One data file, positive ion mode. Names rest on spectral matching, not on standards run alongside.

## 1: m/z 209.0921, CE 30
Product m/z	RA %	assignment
70.065	100	C4H8N+
72.081	9	C4H10N+
84.045	37	C4H6NO+
84.081	17	C5H10N+
86.097	47
87.044	43	C4H7O2+
110.071	36
112.087	27
123.092	38	C7H11N2+ loss of C3H2O3
125.071	24	C6H9N2O+ loss of C4H4O2
136.087	13
164.119	8
166.061	9
181.098	70	C9H13N2O2+ loss of CO
181.109	17
181.134	11
191.118	17
209.093	35	C10H13N2O3+ (precursor)
Result: Ion formula probably C10H13N2O3+. Estimated probability 0.81.

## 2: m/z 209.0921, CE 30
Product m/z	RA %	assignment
69.070	8	C5H9+
70.065	100	C4H8N+
84.045	40	C4H6NO+
84.081	16	C5H10N+
86.097	40
87.044	46	C4H7O2+
110.072	36
112.087	29
123.092	44	C7H11N2+ loss of C3H2O3
125.071	26	C6H9N2O+ loss of C4H4O2
136.087	16
164.119	8
166.062	9
181.098	74	C9H13N2O2+ loss of CO
181.109	19
181.134	11
191.118	12
209.093	34	C10H13N2O3+ (precursor)
Result: Ion formula probably C10H13N2O3+. Estimated probability 0.81.

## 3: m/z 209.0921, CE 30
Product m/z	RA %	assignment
70.065	100	C4H8N+
72.081	4
84.045	27	C4H6NO+
84.081	15	C5H10N+
110.071	23
112.087	7
125.071	33	C6H9N2O+ loss of C4H4O2
136.076	6	C8H10NO+ loss of C2H3NO2
136.087	8
153.139	4
166.061	7
179.118	9
181.098	88	C9H13N2O2+ loss of CO
181.109	12
181.134	12
191.118	6
192.077	3
209.092	27	C10H13N2O3+ (precursor)
Result: Ion formula probably C10H13N2O3+. Estimated probability 0.73.
Chance of each structure for C10H14N2O4 [M+H-H2O]+: Cyclo(Pro-Glu), O=C(O)CCC1NC(=O)C2CCCN2C1=O (13%) | PyroGlu-Pro, O=C1CCC(C(=O)N2CCCC2C(=O)O)N1 (5%) | not listed (82%)

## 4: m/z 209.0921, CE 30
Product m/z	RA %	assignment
70.065	100	C4H8N+
72.081	17	C4H10N+
84.045	30	C4H6NO+
84.081	16	C5H10N+
86.097	5
110.071	26
123.092	6	C7H11N2+ loss of C3H2O3
125.071	21	C6H9N2O+ loss of C4H4O2
129.102	7
136.087	10
164.119	6
166.061	6
181.098	97	C9H13N2O2+ loss of CO
181.109	12
181.134	9
191.118	12
192.102	7
209.092	30	C10H13N2O3+ (precursor)
Result: Ion formula probably C10H13N2O3+. Estimated probability 0.73.
Chance of each structure for C10H14N2O4 [M+H-H2O]+: Cyclo(Pro-Glu), O=C(O)CCC1NC(=O)C2CCCN2C1=O (12%) | PyroGlu-Pro, O=C1CCC(C(=O)N2CCCC2C(=O)O)N1 (5%) | not listed (83%)

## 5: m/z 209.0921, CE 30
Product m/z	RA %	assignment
69.070	4	C5H9+
70.065	100	C4H8N+
72.081	12	C4H10N+
84.045	30	C4H6NO+
84.081	12	C5H10N+
110.071	25
125.071	15	C6H9N2O+ loss of C4H4O2
129.102	4
136.087	12
153.139	4
166.061	8
181.098	100	C9H13N2O2+ loss of CO
181.109	14
181.134	9
191.118	7
192.077	4
192.102	4
209.092	28	C10H13N2O3+ (precursor)
Result: Ion formula probably C10H13N2O3+. Estimated probability 0.73.
Chance of each structure for C10H14N2O4 [M+H-H2O]+: Cyclo(Pro-Glu), O=C(O)CCC1NC(=O)C2CCCN2C1=O (12%) | PyroGlu-Pro, O=C1CCC(C(=O)N2CCCC2C(=O)O)N1 (5%) | not listed (83%)

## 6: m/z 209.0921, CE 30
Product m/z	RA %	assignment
70.065	100	C4H8N+
72.081	7	C4H10N+
84.045	29	C4H6NO+
84.081	10	C5H10N+
110.071	21
125.071	14	C6H9N2O+ loss of C4H4O2
129.102	3
136.087	10
153.139	3
164.082	3
164.118	3
166.062	7
181.098	99	C9H13N2O2+ loss of CO
181.109	14
181.134	8
191.119	4
192.077	4
209.093	28	C10H13N2O3+ (precursor)
Result: Ion formula probably C10H13N2O3+. Estimated probability 0.73.
Chance of each structure for C10H14N2O4 [M+H-H2O]+: Cyclo(Pro-Glu), O=C(O)CCC1NC(=O)C2CCCN2C1=O (13%) | PyroGlu-Pro, O=C1CCC(C(=O)N2CCCC2C(=O)O)N1 (5%) | not listed (82%)

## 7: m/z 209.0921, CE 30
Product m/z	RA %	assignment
70.065	100	C4H8N+
84.045	30	C4H6NO+
84.081	8	C5H10N+
94.065	24	C6H8N+
110.071	24
125.071	13	C6H9N2O+ loss of C4H4O2
136.076	14	C8H10NO+ loss of C2H3NO2
136.087	9
146.060	16	C9H8NO+ loss of CH5NO2
150.055	6	C8H8NO2+ loss of C2H5NO
163.095	22
164.119	7
174.055	9	C10H8NO2+ loss of H2O + NH3
181.098	98	C9H13N2O2+ loss of CO
181.109	14
181.134	8
192.066	10	C10H10NO3+ loss of NH3
209.092	28	C10H13N2O3+ (precursor)
Result: Ion formula probably C10H13N2O3+. Estimated probability 0.73.
Chance of each structure for C10H14N2O4 [M+H-H2O]+: Cyclo(Pro-Glu), O=C(O)CCC1NC(=O)C2CCCN2C1=O (12%) | PyroGlu-Pro, O=C1CCC(C(=O)N2CCCC2C(=O)O)N1 (5%) | not listed (83%)

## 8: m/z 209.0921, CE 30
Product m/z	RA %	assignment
70.065	75
74.024	16	C2H4NO2+
84.045	23
94.065	100	C6H8N+
99.008	10	C4H3O3+
110.071	26
120.045	23	C7H6NO+ loss of C3H7NO2
125.071	9
136.076	52	C8H10NO+ loss of C2H3NO2
146.060	52	C9H8NO+ loss of CH5NO2
150.055	27	C8H8NO2+ loss of C2H5NO
163.095	17
164.119	11
174.055	33	C10H8NO2+ loss of H2O + NH3
181.098	72
181.109	11
192.066	41	C10H10NO3+ loss of NH3
209.092	20	C10H13N2O3+ (precursor)
Result: Formula C10H12N2O3, ion [M+H]+. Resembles Kynurenine (Nc1ccccc1C(=O)CC(N)C(=O)O) but not peak for peak; possibly an isomer.

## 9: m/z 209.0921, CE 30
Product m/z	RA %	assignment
70.065	38
74.024	16	C2H4NO2+
84.045	13
94.065	100	C6H8N+
99.008	10	C4H3O3+
110.071	16
118.065	9	C8H8N+ loss of C2H5NO3
120.045	23	C7H6NO+ loss of C3H7NO2
136.076	50	C8H10NO+ loss of C2H3NO2
146.060	55	C9H8NO+ loss of CH5NO2
150.055	27	C8H8NO2+ loss of C2H5NO
163.087	9	C9H11N2O+ loss of CH2O2
163.095	8
164.119	7
174.055	33	C10H8NO2+ loss of H2O + NH3
181.098	40
192.066	39	C10H10NO3+ loss of NH3
209.092	13	C10H13N2O3+ (precursor)
Result: Formula C10H12N2O3, ion [M+H]+. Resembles Kynurenine (Nc1ccccc1C(=O)CC(N)C(=O)O) but not peak for peak; possibly an isomer.

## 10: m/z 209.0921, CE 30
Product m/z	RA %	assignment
70.065	23
74.024	18	C2H4NO2+
84.045	7
94.065	100	C6H8N+ (*c1ccccc1N)
99.008	10	C4H3O3+
110.071	11
118.065	8	C8H8N+ loss of C2H5NO3
120.045	22	C7H6NO+ (*C(=O)c1ccccc1N)
136.076	51	C8H10NO+ (*CC(=O)c1ccccc1N)
146.060	58	C9H8NO+ loss of CH5NO2
150.055	27	C8H8NO2+ loss of C2H5NO
163.087	8	C9H11N2O+ loss of CH2O2
164.071	6	C9H10NO2+ loss of CH3NO
164.119	6
174.055	36	C10H8NO2+ loss of H2O + NH3
181.098	23
192.066	41	C10H10NO3+ loss of NH3
209.092	8	C10H13N2O3+ (precursor)
Result: Level 2: Kynurenine | C10H12N2O3 | [M+H]+ | Nc1ccccc1C(=O)CC(N)C(=O)O A positional isomer or stereoisomer could give the same spectrum.

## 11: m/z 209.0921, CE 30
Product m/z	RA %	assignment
70.065	16
74.024	16	C2H4NO2+
84.045	5
94.065	100	C6H8N+ (*c1ccccc1N)
99.008	12	C4H3O3+
110.071	9
118.065	9	C8H8N+ loss of C2H5NO3
120.045	24	C7H6NO+ (*C(=O)c1ccccc1N)
136.076	52	C8H10NO+ (*CC(=O)c1ccccc1N)
146.060	58	C9H8NO+ loss of CH5NO2
150.055	29	C8H8NO2+ loss of C2H5NO
163.087	9	C9H11N2O+ loss of CH2O2
164.071	7	C9H10NO2+ loss of CH3NO
164.119	4
174.055	36	C10H8NO2+ loss of H2O + NH3
181.098	15
192.066	40	C10H10NO3+ loss of NH3
209.092	6	C10H13N2O3+ (precursor)
Result: C10H12N2O3, seen as [M+H]+. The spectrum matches Kynurenine, Nc1ccccc1C(=O)CC(N)C(=O)O (MSI level 2).

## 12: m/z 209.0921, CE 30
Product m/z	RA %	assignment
70.065	11
74.024	16	C2H4NO2+
84.045	4
94.065	100	C6H8N+ (*c1ccccc1N)
99.008	11	C4H3O3+
110.071	7
118.065	8	C8H8N+ loss of C2H5NO3
120.045	23	C7H6NO+ (*C(=O)c1ccccc1N)
136.076	51	C8H10NO+ (*CC(=O)c1ccccc1N)
146.060	56	C9H8NO+ loss of CH5NO2
150.055	28	C8H8NO2+ loss of C2H5NO
163.087	9	C9H11N2O+ loss of CH2O2
164.071	6	C9H10NO2+ loss of CH3NO
164.118	3
174.055	33	C10H8NO2+ loss of H2O + NH3
181.098	11
192.066	39	C10H10NO3+ loss of NH3
209.092	5	C10H13N2O3+ (precursor)
Result: C10H12N2O3, seen as [M+H]+. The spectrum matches Kynurenine, O=C(CC(N)C(=O)O)c1ccccc1N (MSI level 2).

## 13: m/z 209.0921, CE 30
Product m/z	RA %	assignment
70.065	10
74.024	17	C2H4NO2+
84.045	3
94.065	100	C6H8N+ (*c1ccccc1N)
99.008	10	C4H3O3+
104.050	3	C7H6N+
110.071	6
118.065	8	C8H8N+ loss of C2H5NO3
120.045	24	C7H6NO+ (*C(=O)c1ccccc1N)
136.076	50	C8H10NO+ (*CC(=O)c1ccccc1N)
146.060	57	C9H8NO+ loss of CH5NO2
150.055	28	C8H8NO2+ loss of C2H5NO
163.087	9	C9H11N2O+ loss of CH2O2
164.071	6	C9H10NO2+ loss of CH3NO
174.055	33	C10H8NO2+ loss of H2O + NH3
181.098	9
192.066	39	C10H10NO3+ loss of NH3
209.092	4	C10H13N2O3+ (precursor)
Result: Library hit: Kynurenine; C10H12N2O3; [M+H]+; Nc1ccccc1C(=O)CC(N)C(=O)O.

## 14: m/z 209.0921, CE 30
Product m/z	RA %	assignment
70.065	9
74.024	17	C2H4NO2+
84.045	3
94.065	100	C6H8N+ (*c1ccccc1N)
99.008	10	C4H3O3+
104.050	3	C7H6N+
110.072	5
118.065	8	C8H8N+ loss of C2H5NO3
120.045	23	C7H6NO+ (*C(=O)c1ccccc1N)
136.076	51	C8H10NO+ (*CC(=O)c1ccccc1N)
146.060	57	C9H8NO+ loss of CH5NO2
150.055	27	C8H8NO2+ loss of C2H5NO
163.087	9	C9H11N2O+ loss of CH2O2
164.071	6	C9H10NO2+ loss of CH3NO
174.055	34	C10H8NO2+ loss of H2O + NH3
181.098	8
192.066	39	C10H10NO3+ loss of NH3
209.092	4	C10H13N2O3+ (precursor)
Result: C10H12N2O3, seen as [M+H]+. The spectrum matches Kynurenine, Nc1ccccc1C(=O)CC(N)C(=O)O (MSI level 2).

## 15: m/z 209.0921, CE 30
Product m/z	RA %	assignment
70.065	9
74.024	18	C2H4NO2+
94.065	100	C6H8N+ (*c1ccccc1N)
99.008	11	C4H3O3+
104.050	2	C7H6N+
110.071	5
118.065	9	C8H8N+ loss of C2H5NO3
120.045	23	C7H6NO+ (*C(=O)c1ccccc1N)
136.076	52	C8H10NO+ (*CC(=O)c1ccccc1N)
146.060	59	C9H8NO+ loss of CH5NO2
150.055	27	C8H8NO2+ loss of C2H5NO
163.087	10	C9H11N2O+ loss of CH2O2
164.071	6	C9H10NO2+ loss of CH3NO
164.118	3
174.055	34	C10H8NO2+ loss of H2O + NH3
181.098	8
192.066	42	C10H10NO3+ loss of NH3
209.092	4	C10H13N2O3+ (precursor)
Result: C10H12N2O3, seen as [M+H]+. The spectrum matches Kynurenine, Nc1ccccc1C(=O)CC(N)C(=O)O (MSI level 2).

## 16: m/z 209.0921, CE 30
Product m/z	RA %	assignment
70.065	9
74.024	17	C2H4NO2+
84.045	3
94.065	100	C6H8N+ (*c1ccccc1N)
99.008	11	C4H3O3+
104.050	3	C7H6N+
110.071	4
118.065	8	C8H8N+ loss of C2H5NO3
120.045	23	C7H6NO+ (*C(=O)c1ccccc1N)
136.076	50	C8H10NO+ (*CC(=O)c1ccccc1N)
146.060	56	C9H8NO+ loss of CH5NO2
150.055	27	C8H8NO2+ loss of C2H5NO
163.087	8	C9H11N2O+ loss of CH2O2
164.071	6	C9H10NO2+ loss of CH3NO
174.055	35	C10H8NO2+ loss of H2O + NH3
181.098	8
192.066	40	C10H10NO3+ loss of NH3
209.092	4	C10H13N2O3+ (precursor)
Result: Kynurenine, C10H12N2O3, [M+H]+, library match (level 2). SMILES Nc1ccccc1C(=O)CC(N)C(=O)O.

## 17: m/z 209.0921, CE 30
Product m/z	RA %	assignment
70.065	10
74.024	16	C2H4NO2+
84.045	3
94.065	100	C6H8N+ (*c1ccccc1N)
99.008	11	C4H3O3+
104.049	3	C7H6N+
110.071	6
118.065	9	C8H8N+ loss of C2H5NO3
120.045	23	C7H6NO+ (*C(=O)c1ccccc1N)
136.076	52	C8H10NO+ (*CC(=O)c1ccccc1N)
146.060	59	C9H8NO+ loss of CH5NO2
150.055	26	C8H8NO2+ loss of C2H5NO
163.087	9	C9H11N2O+ loss of CH2O2
164.071	6	C9H10NO2+ loss of CH3NO
174.055	34	C10H8NO2+ loss of H2O + NH3
181.098	10
192.066	41	C10H10NO3+ loss of NH3
209.092	5	C10H13N2O3+ (precursor)
Result: Kynurenine, C10H12N2O3, [M+H]+, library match (level 2). SMILES Nc1ccccc1C(=O)CC(N)C(=O)O.

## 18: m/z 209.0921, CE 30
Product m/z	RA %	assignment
70.065	10
74.024	17	C2H4NO2+
84.044	3
94.065	100	C6H8N+ (*c1ccccc1N)
99.008	10	C4H3O3+
104.050	3	C7H6N+
110.071	6
118.065	8	C8H8N+ loss of C2H5NO3
120.045	23	C7H6NO+ (*C(=O)c1ccccc1N)
136.076	51	C8H10NO+ (*CC(=O)c1ccccc1N)
146.060	55	C9H8NO+ loss of CH5NO2
150.055	25	C8H8NO2+ loss of C2H5NO
163.087	9	C9H11N2O+ loss of CH2O2
164.071	6	C9H10NO2+ loss of CH3NO
174.055	33	C10H8NO2+ loss of H2O + NH3
181.098	10
192.066	42	C10H10NO3+ loss of NH3
209.092	5	C10H13N2O3+ (precursor)
Result: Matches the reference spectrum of Kynurenine. Formula C10H12N2O3, ion [M+H]+, structure Nc1ccccc1C(=O)CC(N)C(=O)O.

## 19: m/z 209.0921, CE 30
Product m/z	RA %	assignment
70.065	13
74.024	16	C2H4NO2+
84.044	4
94.065	100	C6H8N+ (*c1ccccc1N)
99.008	12	C4H3O3+
110.071	6
118.065	10	C8H8N+ loss of C2H5NO3
120.045	24	C7H6NO+ (*C(=O)c1ccccc1N)
136.076	52	C8H10NO+ (*CC(=O)c1ccccc1N)
146.060	57	C9H8NO+ loss of CH5NO2
150.055	28	C8H8NO2+ loss of C2H5NO
163.087	10	C9H11N2O+ loss of CH2O2
164.071	7	C9H10NO2+ loss of CH3NO
164.119	3
174.055	36	C10H8NO2+ loss of H2O + NH3
181.098	10
192.066	40	C10H10NO3+ loss of NH3
209.092	5	C10H13N2O3+ (precursor)
Result: [M+H]+ of Kynurenine (C10H12N2O3); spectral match. Nc1ccccc1C(=O)CC(N)C(=O)O.

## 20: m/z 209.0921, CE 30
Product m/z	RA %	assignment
70.065	15
74.024	17	C2H4NO2+
84.045	5
86.097	3
94.065	100	C6H8N+ (*c1ccccc1N)
99.008	11	C4H3O3+
110.071	7
118.065	7	C8H8N+ loss of C2H5NO3
120.045	23	C7H6NO+ (*C(=O)c1ccccc1N)
136.076	51	C8H10NO+ (*CC(=O)c1ccccc1N)
146.060	56	C9H8NO+ loss of CH5NO2
150.055	28	C8H8NO2+ loss of C2H5NO
163.087	9	C9H11N2O+ loss of CH2O2
164.071	6	C9H10NO2+ loss of CH3NO
174.055	36	C10H8NO2+ loss of H2O + NH3
181.098	13
192.066	38	C10H10NO3+ loss of NH3
209.092	5	C10H13N2O3+ (precursor)
Result: C10H12N2O3, seen as [M+H]+. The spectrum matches Kynurenine, Nc1ccccc1C(=O)CC(N)C(=O)O (MSI level 2).

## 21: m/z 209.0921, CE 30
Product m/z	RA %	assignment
70.065	18
74.024	18	C2H4NO2+
84.045	7
86.097	6
94.065	100	C6H8N+ (*c1ccccc1N)
99.008	11	C4H3O3+
110.071	10
118.065	8	C8H8N+ loss of C2H5NO3
120.045	23	C7H6NO+ (*C(=O)c1ccccc1N)
136.076	50	C8H10NO+ (*CC(=O)c1ccccc1N)
146.060	55	C9H8NO+ loss of CH5NO2
150.055	28	C8H8NO2+ loss of C2H5NO
163.087	10	C9H11N2O+ loss of CH2O2
164.071	6	C9H10NO2+ loss of CH3NO
174.055	33	C10H8NO2+ loss of H2O + NH3
181.098	20
192.066	37	C10H10NO3+ loss of NH3
209.092	7	C10H13N2O3+ (precursor)
Result: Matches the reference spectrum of Kynurenine. Formula C10H12N2O3, ion [M+H]+, structure Nc1ccccc1C(=O)CC(N)C(=O)O.

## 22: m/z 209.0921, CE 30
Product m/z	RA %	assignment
70.065	22
74.024	17	C2H4NO2+
84.045	10
86.097	7
94.065	100	C6H8N+ (*c1ccccc1N)
99.008	10	C4H3O3+
110.071	10
118.065	8	C8H8N+ loss of C2H5NO3
120.045	22	C7H6NO+ (*C(=O)c1ccccc1N)
136.076	52	C8H10NO+ (*CC(=O)c1ccccc1N)
146.060	55	C9H8NO+ loss of CH5NO2
150.055	29	C8H8NO2+ loss of C2H5NO
163.087	9	C9H11N2O+ loss of CH2O2
164.071	7	C9H10NO2+ loss of CH3NO
174.055	35	C10H8NO2+ loss of H2O + NH3
181.098	20
192.066	37	C10H10NO3+ loss of NH3
209.092	9	C10H13N2O3+ (precursor)
Result: [M+H]+, C10H12N2O3, Nc1ccccc1C(=O)CC(N)C(=O)O, Kynurenine [level 2] Regioisomers cannot be ruled out by MS2.

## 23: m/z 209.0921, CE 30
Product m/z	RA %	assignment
70.065	30
74.024	17	C2H4NO2+
84.045	12
86.097	10
94.065	100	C6H8N+
99.008	9	C4H3O3+
110.071	14
118.065	9	C8H8N+ loss of C2H5NO3
120.045	22	C7H6NO+ loss of C3H7NO2
136.076	54	C8H10NO+ loss of C2H3NO2
146.060	59	C9H8NO+ loss of CH5NO2
150.055	26	C8H8NO2+ loss of C2H5NO
163.087	9	C9H11N2O+ loss of CH2O2
164.118	7
174.055	37	C10H8NO2+ loss of H2O + NH3
181.098	27
192.066	39	C10H10NO3+ loss of NH3
209.092	10	C10H13N2O3+ (precursor)
Result: Level 3: C10H12N2O3 | [M+H]+ | Kynurenine or isomer | Nc1ccccc1C(=O)CC(N)C(=O)O.

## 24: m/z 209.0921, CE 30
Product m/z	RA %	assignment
70.065	36
74.024	16	C2H4NO2+
84.045	14
86.097	12
94.065	100	C6H8N+
99.008	11	C4H3O3+
110.072	18
118.065	7	C8H8N+ loss of C2H5NO3
120.045	23	C7H6NO+ loss of C3H7NO2
136.076	54	C8H10NO+ loss of C2H3NO2
146.060	53	C9H8NO+ loss of CH5NO2
150.055	26	C8H8NO2+ loss of C2H5NO
163.087	11	C9H11N2O+ loss of CH2O2
164.119	8
174.055	31	C10H8NO2+ loss of H2O + NH3
181.098	36
192.066	40	C10H10NO3+ loss of NH3
209.093	12	C10H13N2O3+ (precursor)
Result: [M+H]+ of C10H12N2O3. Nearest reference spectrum Kynurenine, Nc1ccccc1C(=O)CC(N)C(=O)O; the fit is partial, so an isomer is as likely.

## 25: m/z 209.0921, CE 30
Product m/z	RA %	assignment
70.065	51
74.024	18	C2H4NO2+
84.045	17
86.097	16
94.065	100	C6H8N+
99.008	11	C4H3O3+
110.071	20
118.065	9	C8H8N+ loss of C2H5NO3
120.045	21	C7H6NO+ loss of C3H7NO2
136.076	52	C8H10NO+ loss of C2H3NO2
146.060	52	C9H8NO+ loss of CH5NO2
150.055	25	C8H8NO2+ loss of C2H5NO
163.087	10	C9H11N2O+ loss of CH2O2
164.118	12
174.055	32	C10H8NO2+ loss of H2O + NH3
181.098	45
192.066	37	C10H10NO3+ loss of NH3
209.092	16	C10H13N2O3+ (precursor)
Result: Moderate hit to Kynurenine, Nc1ccccc1C(=O)CC(N)C(=O)O; C10H12N2O3 as [M+H]+. The formula is firmer than the structure.

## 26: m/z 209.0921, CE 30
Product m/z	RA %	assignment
70.065	62
74.024	16	C2H4NO2+
84.045	23
84.081	8
86.097	17
94.065	100	C6H8N+
99.008	10	C4H3O3+
110.071	29
120.045	23	C7H6NO+ loss of C3H7NO2
136.076	54	C8H10NO+ loss of C2H3NO2
146.060	55	C9H8NO+ loss of CH5NO2
150.055	26	C8H8NO2+ loss of C2H5NO
163.087	10	C9H11N2O+ loss of CH2O2
164.119	16
174.055	34	C10H8NO2+ loss of H2O + NH3
181.098	55
192.066	40	C10H10NO3+ loss of NH3
209.092	19	C10H13N2O3+ (precursor)
Result: [M+H]+ of C10H12N2O3. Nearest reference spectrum Kynurenine, Nc1ccccc1C(=O)CC(N)C(=O)O; the fit is partial, so an isomer is as likely.

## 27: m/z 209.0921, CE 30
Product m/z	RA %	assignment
70.065	80
74.024	17	C2H4NO2+
84.045	27
84.081	10
86.097	22
94.065	100	C6H8N+
99.008	9	C4H3O3+
110.071	36
120.045	23	C7H6NO+ loss of C3H7NO2
136.076	58	C8H10NO+ loss of C2H3NO2
146.060	54	C9H8NO+ loss of CH5NO2
150.055	27	C8H8NO2+ loss of C2H5NO
164.118	19
174.055	33	C10H8NO2+ loss of H2O + NH3
181.098	69
181.109	10
192.066	35	C10H10NO3+ loss of NH3
209.092	23	C10H13N2O3+ (precursor)
Result: Level 3: C10H12N2O3 | [M+H]+ | Kynurenine or isomer | Nc1ccccc1C(=O)CC(N)C(=O)O.

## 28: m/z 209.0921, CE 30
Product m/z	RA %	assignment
70.065	100	C4H8N+
84.045	30	C4H6NO+
94.065	10	C6H8N+
98.060	5	C5H8NO+
110.071	5
120.045	2
125.071	3
136.076	5	C8H10NO+ loss of C2H3NO2
136.087	3
139.087	3
146.060	6	C9H8NO+ loss of CH5NO2
150.055	3
153.103	5	C8H13N2O+ loss of C2O2
174.055	3
181.098	29	C9H13N2O2+ loss of CO
181.109	4
192.066	4
209.092	9	C10H13N2O3+ (precursor)
Result: Composition C10H13N2O3+; not identified further. Estimated probability 1.00.
Chance of each structure: 1,7-diazatricyclo[7.3.0.03,7]dodecane-2,6,8-trione, O=C1C2CCC(=O)N2C(=O)C2CCCN12 as [M+H]+ (21%) | Cyclo(Pro-Glu), O=C(O)CCC1NC(=O)C2CCCN2C1=O as [M+H-H2O]+ (10%) | PyroGlu-Pro, O=C1CCC(C(=O)N2CCCC2C(=O)O)N1 as [M+H-H2O]+ (6%) | not listed (63%)

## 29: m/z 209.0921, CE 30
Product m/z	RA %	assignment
70.065	100	C4H8N+
84.045	29	C4H6NO+
94.065	9	C6H8N+
98.060	5	C5H8NO+
110.072	4
125.071	3
136.076	4	C8H10NO+ loss of C2H3NO2
136.087	2
139.087	2
146.060	5	C9H8NO+ loss of CH5NO2
153.103	3
174.055	3
181.098	26	C9H13N2O2+ loss of CO
181.109	4
192.066	3
209.093	9	C10H13N2O3+ (precursor)
Result: Composition C10H13N2O3+; not identified further. Likely class: Carboxylic acids and derivatives. Estimated probability 1.00.
Chance of each structure: 1,7-diazatricyclo[7.3.0.03,7]dodecane-2,6,8-trione, O=C1C2CCC(=O)N2C(=O)C2CCCN12 as [M+H]+ (21%) | Cyclo(Pro-Glu), O=C(O)CCC1NC(=O)C2CCCN2C1=O as [M+H-H2O]+ (10%) | PyroGlu-Pro, O=C1CCC(C(=O)N2CCCC2C(=O)O)N1 as [M+H-H2O]+ (6%) | not listed (63%)

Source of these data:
Organism or sample type: Bacteroides uniformis
Mass spectrometer: Thermo Orbitrap Exploris 480
Sample: medium: tryptic soy broth; strain: strain C8; material: culture supernatant; sample source: Human gut bacteria; condition: Control; chromatography: Reversed phase; CORTECS UPLC T3 (50 x 2.1mm, 1.6um)
Dataset: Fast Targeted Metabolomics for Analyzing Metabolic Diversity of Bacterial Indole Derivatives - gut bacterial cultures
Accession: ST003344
